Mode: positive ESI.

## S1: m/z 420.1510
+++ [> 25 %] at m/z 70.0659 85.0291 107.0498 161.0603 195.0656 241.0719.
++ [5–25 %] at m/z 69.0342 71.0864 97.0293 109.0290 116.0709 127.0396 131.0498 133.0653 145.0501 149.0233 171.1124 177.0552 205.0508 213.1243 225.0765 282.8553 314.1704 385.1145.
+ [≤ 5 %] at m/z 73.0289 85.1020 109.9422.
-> Ion formula C17H26NO11+; adduct and structure open. It comes off at 2.9 min.
Peak assignments: 69.0342 C4H5O+; 71.0864 C5H11+; 73.0289 C3H5O2+; 85.0291 C4H5O2+; 85.1020 C6H13+; 97.0293 C5H5O2+; 107.0498 C7H7O+; 109.0290 C6H5O2+; 127.0396 C6H7O3+; 131.0498 C9H7O+; 133.0653 C9H9O+; 145.0501 C6H9O4+; 149.0233 C8H5O3+; 161.0603 C10H9O2+; 177.0552 C10H9O3+; 195.0656 C10H11O4+; 205.0508 C11H9O4+; 225.0765 C11H13O5+ (loss of C6H13NO6); 241.0719 C11H13O6+ (loss of C6H13NO5); 385.1145 C17H21O10+ (loss of H2O + NH3)

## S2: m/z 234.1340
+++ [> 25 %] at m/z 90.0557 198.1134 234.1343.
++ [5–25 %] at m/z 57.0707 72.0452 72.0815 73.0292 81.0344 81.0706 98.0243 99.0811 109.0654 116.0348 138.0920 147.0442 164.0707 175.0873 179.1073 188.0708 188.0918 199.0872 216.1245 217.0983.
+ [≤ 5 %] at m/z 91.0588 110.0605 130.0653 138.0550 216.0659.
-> Likely formula C10H19NO5 ([M+H]+, ion C10H20NO5+). It comes off at 2.9 min.
Ranked candidates for C10H19NO5 [M+H]+: CC(O)C(C)(C)C(O)C(=O)NCCC(=O)O, p=0.20; CCC(C)(CO)C(O)C(=O)NCCC(=O)O (in silico), p=0.10; CC(C)(CCO)C(O)C(=O)NCCC(=O)O, p=0.03; none of these, p=0.67
Peak assignments: 57.0707 C4H9+ (loss of C6H11NO5); 72.0452 C3H6NO+ (loss of C7H14O4); 72.0815 C4H10N+ (loss of C6H10O5); 73.0292 C3H5O2+ (loss of C7H15NO3); 81.0344 C5H5O+ (loss of C5H15NO4); 81.0706 C6H9+ (loss of C4H11NO5); 90.0557 C3H8NO2+ (loss of C7H12O3); 98.0243 C4H4NO2+ (loss of C6H16O3); 99.0811 C6H11O+ (loss of C4H9NO4); 109.0654 C7H9O+ (loss of C3H11NO4); 110.0605 C6H8NO+ (loss of C4H12O4); 116.0348 C4H6NO3+ (loss of C6H14O2); 130.0653 C9H8N+ (loss of CH12O5); 138.0550 C7H8NO2+ (loss of C3H12O3); 138.0920 C8H12NO+ (loss of C2H8O4); 164.0707 C9H10NO2+ (loss of CH10O3); 198.1134 C10H16NO3+ (loss of 2 H2O); 216.1245 C10H18NO4+ (loss of H2O); 234.1343 precursor

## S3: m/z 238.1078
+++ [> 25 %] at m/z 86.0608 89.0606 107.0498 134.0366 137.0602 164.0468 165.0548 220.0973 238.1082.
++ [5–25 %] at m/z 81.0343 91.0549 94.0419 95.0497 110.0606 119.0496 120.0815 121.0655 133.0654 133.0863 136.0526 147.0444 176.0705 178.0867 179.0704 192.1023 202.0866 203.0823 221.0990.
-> Likely formula C12H15NO4 ([M+H]+, ion C12H16NO4+). It comes off at 3.0 min.
Peak assignments: 81.0343 C5H5O+ (loss of C7H11NO3); 86.0608 C4H8NO+ (loss of C8H8O3); 89.0606 C4H9O2+ (loss of C8H7NO2); 91.0549 C7H7+ (loss of C5H9NO4); 95.0497 C6H7O+ (loss of C6H9NO3); 107.0498 C7H7O+ (loss of C5H9NO3); 110.0606 C6H8NO+ (loss of C6H8O3); 119.0496 C8H7O+ (loss of C4H9NO3); 120.0815 C8H10N+ (loss of C4H6O4); 121.0655 C8H9O+ (loss of C4H7NO3); 133.0654 C9H9O+ (loss of C3H7NO3); 133.0863 C6H13O3+ (loss of C6H3NO); 134.0366 C8H6O2+•; 136.0526 C8H8O2+•; 137.0602 C8H9O2+ (loss of C4H7NO2); 147.0444 C9H7O2+ (loss of C3H9NO2); 164.0468 C9H8O3+•; 165.0548 C9H9O3+ (loss of C3H7NO); 178.0867 C10H12NO2+ (loss of C2H4O2); 179.0704 C10H11O3+ (loss of C2H5NO); 192.1023 C11H14NO2+ (loss of CH2O2); 202.0866 C12H12NO2+ (loss of 2 H2O); 220.0973 C12H14NO3+ (loss of H2O); 238.1082 precursor

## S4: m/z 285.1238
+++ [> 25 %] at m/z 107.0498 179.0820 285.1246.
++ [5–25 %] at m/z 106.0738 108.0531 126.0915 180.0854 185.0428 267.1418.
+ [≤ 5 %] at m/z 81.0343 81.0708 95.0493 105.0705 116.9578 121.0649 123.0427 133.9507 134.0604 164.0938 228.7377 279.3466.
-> Ion formula C16H17N2O3+; adduct and structure open. It comes off at 3.0 min.
Peak assignments: 105.0705 C8H9+ (loss of C8H8N2O3); 107.0498 C7H7O+ (loss of C9H10N2O2); 126.0915 C7H12NO+ (loss of C9H5NO2); 179.0820 C9H11N2O2+ (loss of C7H6O); 285.1246 precursor

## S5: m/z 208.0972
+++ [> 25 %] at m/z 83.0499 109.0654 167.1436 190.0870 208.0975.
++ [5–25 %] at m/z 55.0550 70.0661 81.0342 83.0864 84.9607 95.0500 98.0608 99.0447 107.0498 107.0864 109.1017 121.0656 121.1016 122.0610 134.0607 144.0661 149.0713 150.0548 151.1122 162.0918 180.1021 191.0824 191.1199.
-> Ion formula C11H14NO3+; adduct and structure open. It comes off at 3.0 min.
Peak assignments: 55.0550 C4H7+ (loss of C7H7NO3); 70.0661 C4H8N+ (loss of C7H6O3); 81.0342 C5H5O+ (loss of C6H9NO2); 83.0499 C5H7O+ (loss of C6H7NO2); 83.0864 C6H11+ (loss of C5H3NO3); 95.0500 C6H7O+ (loss of C5H7NO2); 98.0608 C5H8NO+ (loss of C6H6O2); 99.0447 C5H7O2+ (loss of C6H7NO); 107.0498 C7H7O+ (loss of C4H7NO2); 107.0864 C8H11+ (loss of C3H3NO3); 109.0654 C7H9O+ (loss of C4H5NO2); 109.1017 C8H13+ (loss of C3HNO3); 121.0656 C8H9O+ (loss of C3H5NO2); 121.1016 C9H13+ (loss of C2HNO3); 122.0610 C7H8NO+ (loss of C4H6O2); 134.0607 C8H8NO+ (loss of C3H6O2); 144.0661 C6H10NO3+ (loss of C5H4); 150.0548 C8H8NO2+ (loss of C3H6O); 162.0918 C10H12NO+ (loss of CH2O2); 180.1021 C10H14NO2+ (loss of CO); 190.0870 C11H12NO2+ (loss of H2O); 208.0975 precursor

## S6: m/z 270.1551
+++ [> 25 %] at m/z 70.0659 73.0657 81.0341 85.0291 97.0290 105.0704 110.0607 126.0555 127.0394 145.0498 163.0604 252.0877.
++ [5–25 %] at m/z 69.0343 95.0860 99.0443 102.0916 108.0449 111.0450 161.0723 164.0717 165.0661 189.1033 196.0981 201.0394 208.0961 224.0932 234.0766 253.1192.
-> Ion formula C10H24NO7+; adduct and structure open. It comes off at 3.1 min.
Peak assignments: 69.0343 C4H5O+; 73.0657 C4H9O+ (loss of C6H15NO6); 81.0341 C5H5O+ (loss of C5H19NO6); 85.0291 C4H5O2+ (loss of C6H19NO5); 95.0860 C7H11+ (loss of C3H13NO7); 97.0290 C5H5O2+ (loss of C5H19NO5); 99.0443 C5H7O2+ (loss of C5H17NO5); 105.0704 C8H9+ (loss of C2H15NO7); 111.0450 C6H7O2+ (loss of C4H17NO5); 127.0394 C6H7O3+ (loss of C4H17NO4); 145.0498 C6H9O4+ (loss of C4H15NO3)

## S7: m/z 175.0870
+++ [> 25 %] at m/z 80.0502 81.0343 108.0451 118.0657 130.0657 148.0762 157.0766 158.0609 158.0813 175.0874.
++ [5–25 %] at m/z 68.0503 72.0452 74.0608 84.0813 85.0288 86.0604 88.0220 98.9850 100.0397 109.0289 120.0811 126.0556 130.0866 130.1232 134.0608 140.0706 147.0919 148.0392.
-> Ion formula C10H11N2O+; adduct and structure open. It comes off at 3.1 min.
Peak assignments: 68.0503 C4H6N+ (loss of C6H5NO); 72.0452 C3H6NO+ (loss of C7H5N); 80.0502 C5H6N+ (loss of C5H5NO); 81.0343 C5H5O+ (loss of C5H6N2); 86.0604 C4H8NO+ (loss of C6H3N); 108.0451 C6H6NO+ (loss of C4H5N); 118.0657 C8H8N+ (loss of C2H3NO); 120.0811 C8H10N+ (loss of C2HNO); 130.0657 C9H8N+ (loss of CH3NO); 134.0608 C8H8NO+ (loss of C2H3N); 147.0919 C9H11N2+ (loss of CO); 148.0762 C9H10NO+ (loss of HCN); 157.0766 C10H9N2+ (loss of H2O); 158.0609 C10H8NO+ (loss of NH3); 175.0874 precursor

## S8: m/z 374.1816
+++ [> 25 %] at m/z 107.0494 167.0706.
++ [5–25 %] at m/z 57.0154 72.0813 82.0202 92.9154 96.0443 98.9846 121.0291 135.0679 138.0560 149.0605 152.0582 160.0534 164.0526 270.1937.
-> Ion formula C17H28NO8+; adduct and structure open. It comes off at 3.1 min.
Peak assignments: 72.0813 C4H10N+; 96.0443 C5H6NO+; 107.0494 C7H7O+; 121.0291 C7H5O2+; 138.0560 C7H8NO2+; 149.0605 C9H9O2+; 167.0706 C9H11O3+

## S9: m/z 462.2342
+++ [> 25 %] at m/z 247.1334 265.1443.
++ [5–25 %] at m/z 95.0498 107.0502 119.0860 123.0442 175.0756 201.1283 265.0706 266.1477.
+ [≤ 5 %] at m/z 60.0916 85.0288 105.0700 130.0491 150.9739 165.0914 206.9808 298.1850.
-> Likely formula C21H32O10 ([M+NH4]+, ion C21H36NO10+). Class: Prenol lipids. It comes off at 3.1 min.
Ranked candidates for C21H32O10 [M+NH4]+: dihydrophaseic acid 4-O-glucoside, CC(C=CC1(O)C2(C)COC1(C)CC(OC1OC(CO)C(O)C(O)C1O)C2)=CC(=O)O, p=0.41; CC1C2(OC3OC(CO)C(O)C(O)C3O)CC34CC(=O)OC3(CC(O)C4C)C1(C)CO2, p=0.11; none of these, p=0.48
Peak assignments: 85.0288 C4H5O2+; 95.0498 C6H7O+; 105.0700 C8H9+; 107.0502 C7H7O+; 119.0860 C9H11+; 123.0442 C7H7O2+; 165.0914 C10H13O2+; 175.0756 C11H11O2+; 201.1283 C14H17O+; 247.1334 C15H19O3+; 265.1443 C15H21O4+ (loss of C6H15NO6)

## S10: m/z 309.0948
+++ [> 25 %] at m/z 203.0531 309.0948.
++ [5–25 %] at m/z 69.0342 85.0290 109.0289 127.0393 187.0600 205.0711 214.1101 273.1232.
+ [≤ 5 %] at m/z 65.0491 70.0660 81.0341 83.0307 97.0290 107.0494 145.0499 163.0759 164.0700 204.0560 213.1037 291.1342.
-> Likely formula C13H18O7 ([M+Na]+, ion C13H18NaO7+). It comes off at 3.1 min.
Peak assignments: 69.0342 C4H5O+; 81.0341 C5H5O+; 85.0290 C4H5O2+; 97.0290 C5H5O2+; 107.0494 C7H7O+; 109.0289 C6H5O2+; 127.0393 C6H7O3+ (loss of C7H11NaO4); 145.0499 C6H9O4+ (loss of C7H9NaO3); 163.0759 C10H11O2+ (loss of C3H7NaO5); 203.0531 C6H12NaO6+ (loss of C7H6O); 205.0711 C8H13O6+ (loss of C5H5NaO); 309.0948 precursor

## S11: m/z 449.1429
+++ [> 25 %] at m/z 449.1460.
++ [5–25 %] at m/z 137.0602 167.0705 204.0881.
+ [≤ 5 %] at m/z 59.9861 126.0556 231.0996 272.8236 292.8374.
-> No confident match or formula. It comes off at 3.1 min.

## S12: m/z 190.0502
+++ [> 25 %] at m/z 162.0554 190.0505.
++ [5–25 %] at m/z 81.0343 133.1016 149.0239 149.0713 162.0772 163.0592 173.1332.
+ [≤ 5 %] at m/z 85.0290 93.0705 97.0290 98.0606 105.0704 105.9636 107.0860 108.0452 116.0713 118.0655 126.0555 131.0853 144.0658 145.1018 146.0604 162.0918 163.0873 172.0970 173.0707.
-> Likely formula C10H7NO3 ([M+H]+, ion C10H8NO3+). It comes off at 3.2 min.
Ranked candidates for C10H7NO3 [M+H]+: Kynurenic acid, O=C(O)c1cc(=O)c2ccccc2[nH]1, p=0.34; (8-hydroxyquinolin-2-yl) formate, O=COc1ccc2cccc(O)c2n1, p=0.07; none of these, p=0.59
Peak assignments: 81.0343 C5H5O+ (loss of C5H3NO2); 108.0452 C6H6NO+ (loss of C4H2O2); 149.0239 C8H5O3+ (loss of C2H3N); 162.0554 C9H8NO2+ (loss of CO); 190.0505 precursor

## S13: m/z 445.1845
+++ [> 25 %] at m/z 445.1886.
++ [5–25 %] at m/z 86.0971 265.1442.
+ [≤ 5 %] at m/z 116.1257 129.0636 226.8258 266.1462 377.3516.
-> Unknown. It comes off at 3.2 min.

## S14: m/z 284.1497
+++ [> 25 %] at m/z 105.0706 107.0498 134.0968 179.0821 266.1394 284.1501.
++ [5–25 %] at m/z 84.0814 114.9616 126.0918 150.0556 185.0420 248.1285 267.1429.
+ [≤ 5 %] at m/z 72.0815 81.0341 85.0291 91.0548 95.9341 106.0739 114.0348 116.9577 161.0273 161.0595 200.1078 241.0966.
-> Likely formula C14H21NO5 ([M+H]+, ion C14H22NO5+). It comes off at 3.2 min.
Peak assignments: 81.0341 C5H5O+; 84.0814 C5H10N+; 105.0706 C8H9+ (loss of C6H13NO5); 107.0498 C7H7O+ (loss of C7H15NO4); 126.0918 C7H12NO+ (loss of C7H10O4); 134.0968 C9H12N+ (loss of C5H10O5); 150.0556 C8H8NO2+ (loss of C6H14O3); 248.1285 C14H18NO3+ (loss of 2 H2O); 266.1394 C14H20NO4+ (loss of H2O); 284.1501 precursor

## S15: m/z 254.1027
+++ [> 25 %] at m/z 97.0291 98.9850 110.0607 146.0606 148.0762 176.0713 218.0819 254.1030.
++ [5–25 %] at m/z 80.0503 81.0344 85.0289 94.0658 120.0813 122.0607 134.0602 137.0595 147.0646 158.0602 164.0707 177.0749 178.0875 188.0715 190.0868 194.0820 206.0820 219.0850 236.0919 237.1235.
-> Ion formula C12H16NO5+; adduct and structure open. It comes off at 3.2 min.
Peak assignments: 80.0503 C5H6N+ (loss of C7H10O5); 81.0344 C5H5O+ (loss of C7H11NO4); 85.0289 C4H5O2+ (loss of C8H11NO3); 94.0658 C6H8N+ (loss of C6H8O5); 97.0291 C5H5O2+ (loss of C7H11NO3); 110.0607 C6H8NO+ (loss of C6H8O4); 120.0813 C8H10N+ (loss of C4H6O5); 122.0607 C7H8NO+ (loss of C5H8O4); 134.0602 C8H8NO+ (loss of C4H8O4); 137.0595 C8H9O2+ (loss of C4H7NO3); 146.0606 C9H8NO+ (loss of C3H8O4); 148.0762 C9H10NO+ (loss of C3H6O4); 158.0602 C10H8NO+ (loss of C2H8O4); 164.0707 C9H10NO2+ (loss of C3H6O3); 176.0713 C10H10NO2+ (loss of C2H6O3); 178.0875 C10H12NO2+ (loss of C2H4O3); 188.0715 C11H10NO2+ (loss of CH6O3); 190.0868 C11H12NO2+ (loss of CH2O2 + H2O); 194.0820 C10H12NO3+ (loss of C2H4O2); 206.0820 C11H12NO3+ (loss of CH4O2); 218.0819 C12H12NO3+ (loss of 2 H2O); 254.1030 precursor

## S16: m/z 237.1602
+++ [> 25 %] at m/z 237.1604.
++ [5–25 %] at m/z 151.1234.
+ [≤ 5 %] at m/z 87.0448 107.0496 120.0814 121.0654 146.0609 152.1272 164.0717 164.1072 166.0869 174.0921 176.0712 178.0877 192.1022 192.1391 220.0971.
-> Ion formula C13H21N2O2+; adduct and structure open. It comes off at 3.2 min.
Peak assignments: 87.0448 C4H7O2+ (loss of C9H14N2); 120.0814 C8H10N+ (loss of C5H11NO2); 121.0654 C8H9O+ (loss of C5H12N2O); 151.1234 C9H15N2+ (loss of C4H6O2); 178.0877 C10H12NO2+ (loss of C3H9N); 192.1022 C11H14NO2+ (loss of C2H7N); 237.1604 precursor

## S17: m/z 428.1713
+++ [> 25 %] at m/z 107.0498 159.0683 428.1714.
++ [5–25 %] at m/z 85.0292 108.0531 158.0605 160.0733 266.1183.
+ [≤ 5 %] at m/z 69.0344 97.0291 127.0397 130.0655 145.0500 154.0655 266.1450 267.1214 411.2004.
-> Likely formula C23H25NO7 ([M+H]+, ion C23H26NO7+). It comes off at 3.3 min.
Peak assignments: 85.0292 C4H5O2+; 107.0498 C7H7O+; 158.0605 C10H8NO+; 159.0683 C10H9NO+•; 266.1183 C17H16NO2+ (loss of C6H10O5); 428.1714 precursor

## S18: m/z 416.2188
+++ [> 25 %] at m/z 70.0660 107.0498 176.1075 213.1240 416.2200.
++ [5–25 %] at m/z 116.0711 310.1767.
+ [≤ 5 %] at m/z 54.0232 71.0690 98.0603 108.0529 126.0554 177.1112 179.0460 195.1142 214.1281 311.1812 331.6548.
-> Likely formula C22H29N3O5 ([M+H]+, ion C22H30N3O5+). It comes off at 3.3 min.
Ranked candidates for C22H29N3O5 [M+H]+: O=C(O)C1CCCN1C(=O)C1CCCN1C(=O)C1CCCN1Cc1ccccc1O (in silico), p=0.09; O=C(O)C1CCCN1C(=O)C1CCCN1C(=O)C1CCCN1Cc1ccc(O)cc1 (in silico), p=0.03; none of these, p=0.88
Peak assignments: 70.0660 C4H8N+; 107.0498 C7H7O+; 116.0711 C5H10NO2+; 126.0554 C6H8NO2+; 176.1075 C11H14NO+; 213.1240 C10H17N2O3+; 416.2200 precursor

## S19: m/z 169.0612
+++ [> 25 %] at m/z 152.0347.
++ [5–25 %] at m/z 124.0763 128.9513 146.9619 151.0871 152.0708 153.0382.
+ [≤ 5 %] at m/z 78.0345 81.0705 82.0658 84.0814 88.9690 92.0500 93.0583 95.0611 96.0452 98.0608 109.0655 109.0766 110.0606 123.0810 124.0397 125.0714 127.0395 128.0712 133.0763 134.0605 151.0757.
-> Ion formula C7H9N2O3+; adduct and structure open. It comes off at 3.3 min.
Peak assignments: 152.0347 C7H6NO3+ (loss of NH3)

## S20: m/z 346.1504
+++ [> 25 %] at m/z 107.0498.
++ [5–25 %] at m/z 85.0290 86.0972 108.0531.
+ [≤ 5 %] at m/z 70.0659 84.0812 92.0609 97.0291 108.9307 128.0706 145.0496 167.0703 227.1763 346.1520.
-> Likely formula C15H20O8 ([M+NH4]+, ion C15H24NO8+). It comes off at 3.3 min.
Peak assignments: 85.0290 C4H5O2+; 97.0291 C5H5O2+; 107.0498 C7H7O+; 346.1520 precursor

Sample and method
Organism: Cyrtopodium glutiniferum
Mass spectrometer: Q Exactive Plus
Preparation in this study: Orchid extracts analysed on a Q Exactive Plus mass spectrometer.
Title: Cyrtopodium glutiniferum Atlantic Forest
